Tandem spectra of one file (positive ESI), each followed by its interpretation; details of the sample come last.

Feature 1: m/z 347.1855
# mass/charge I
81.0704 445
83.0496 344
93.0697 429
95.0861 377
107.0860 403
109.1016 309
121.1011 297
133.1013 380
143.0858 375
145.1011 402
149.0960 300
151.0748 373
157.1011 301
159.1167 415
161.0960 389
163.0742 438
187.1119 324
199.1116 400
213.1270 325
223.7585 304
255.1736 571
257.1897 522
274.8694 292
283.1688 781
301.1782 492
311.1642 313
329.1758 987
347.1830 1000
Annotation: Composition C20H27O5+; not identified further. Observed at 6.3 min.
Fragment ions: 81.0704 C6H9+; 83.0496 C5H7O+; 93.0697 C7H9+; 95.0861 C7H11+; 107.0860 C8H11+; 109.1016 C8H13+; 121.1011 C9H13+; 133.1013 C10H13+; 143.0858 C11H11+; 145.1011 C11H13+; 149.0960 C10H13O+; 151.0748 C9H11O2+; 157.1011 C12H13+; 159.1167 C12H15+; 161.0960 C11H13O+; 187.1119 C13H15O+; 199.1116 C14H15O+; 213.1270 C15H17O+; 255.1736 C18H23O+ loss of C2H4O4; 257.1897 C18H25O+ loss of C2H2O4; 283.1688 C19H23O2+ loss of CH2O2 + H2O; 311.1642 C20H23O3+ loss of 2 H2O; 329.1758 C20H25O4+ loss of H2O; 347.1830 C20H27O5+ precursor

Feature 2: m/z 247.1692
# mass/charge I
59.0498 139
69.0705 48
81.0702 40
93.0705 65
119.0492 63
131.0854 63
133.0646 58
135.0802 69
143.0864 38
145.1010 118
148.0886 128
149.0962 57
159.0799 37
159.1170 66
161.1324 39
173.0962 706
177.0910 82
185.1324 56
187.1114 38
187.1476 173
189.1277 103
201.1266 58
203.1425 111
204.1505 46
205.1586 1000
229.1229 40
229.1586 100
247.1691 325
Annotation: Composition C16H23O2+; not identified further. Observed at 6.3 min.
Fragment ions: 59.0498 C3H7O+; 69.0705 C5H9+; 81.0702 C6H9+; 93.0705 C7H9+; 119.0492 C8H7O+; 131.0854 C10H11+; 133.0646 C9H9O+; 135.0802 C9H11O+; 145.1010 C11H13+; 148.0886 C10H12O+•; 149.0962 C10H13O+ loss of C6H10O; 159.1170 C12H15+ loss of C4H8O2; 173.0962 C12H13O+ loss of C4H10O; 177.0910 C11H13O2+ loss of C5H10; 185.1324 C14H17+ loss of C2H6O2; 187.1476 C14H19+ loss of C2H4O2; 189.1277 C13H17O+ loss of C3H6O; 201.1266 C14H17O+ loss of C2H6O; 203.1425 C14H19O+ loss of C2H4O; 205.1586 C14H21O+ loss of C2H2O; 229.1586 C16H21O+ loss of H2O; 247.1691 C16H23O2+ precursor

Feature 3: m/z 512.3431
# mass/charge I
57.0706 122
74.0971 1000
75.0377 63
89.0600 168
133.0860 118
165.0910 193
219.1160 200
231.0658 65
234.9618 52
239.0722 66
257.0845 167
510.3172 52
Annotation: Composition C24H50NO10+; not identified further. This ion alone may not settle the call. Observed at 6.2 min.
Fragment ions: 57.0706 C4H9+; 74.0971 C4H12N+; 89.0600 C4H9O2+; 133.0860 C6H13O3+; 165.0910 C10H13O2+; 231.0658 C13H11O4+

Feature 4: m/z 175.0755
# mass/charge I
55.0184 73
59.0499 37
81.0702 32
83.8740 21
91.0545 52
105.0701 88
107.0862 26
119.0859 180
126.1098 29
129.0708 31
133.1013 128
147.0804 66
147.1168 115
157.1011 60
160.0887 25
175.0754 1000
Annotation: Composition C11H11O2+; not identified further. Observed at 6.3 min.
Fragment ions: 55.0184 C3H3O+; 59.0499 C3H7O+; 91.0545 C7H7+ loss of C4H4O2; 105.0701 C8H9+ loss of C3H2O2; 119.0859 C9H11+ loss of C2O2; 129.0708 C10H9+ loss of CH2O2; 147.0804 C10H11O+ loss of CO; 175.0754 C11H11O2+ precursor

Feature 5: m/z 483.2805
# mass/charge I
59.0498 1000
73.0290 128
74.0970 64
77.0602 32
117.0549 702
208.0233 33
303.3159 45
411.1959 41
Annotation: Composition C22H43O11+; not identified further. This ion alone may not settle the call. Observed at 6.3 min.
Fragment ions: 59.0498 C3H7O+; 73.0290 C3H5O2+; 117.0549 C5H9O3+

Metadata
Source given for the study: environmental samples
Instrument: Q Exactive HF
Preparation in this study: Solid phase extraction of river water on C18, HLB or PPL cartridges; analysis by LC-MS/MS on a Q Exactive HF.
Material: river water dissolved organic matter
Extract: C18 solid phase extraction
Project: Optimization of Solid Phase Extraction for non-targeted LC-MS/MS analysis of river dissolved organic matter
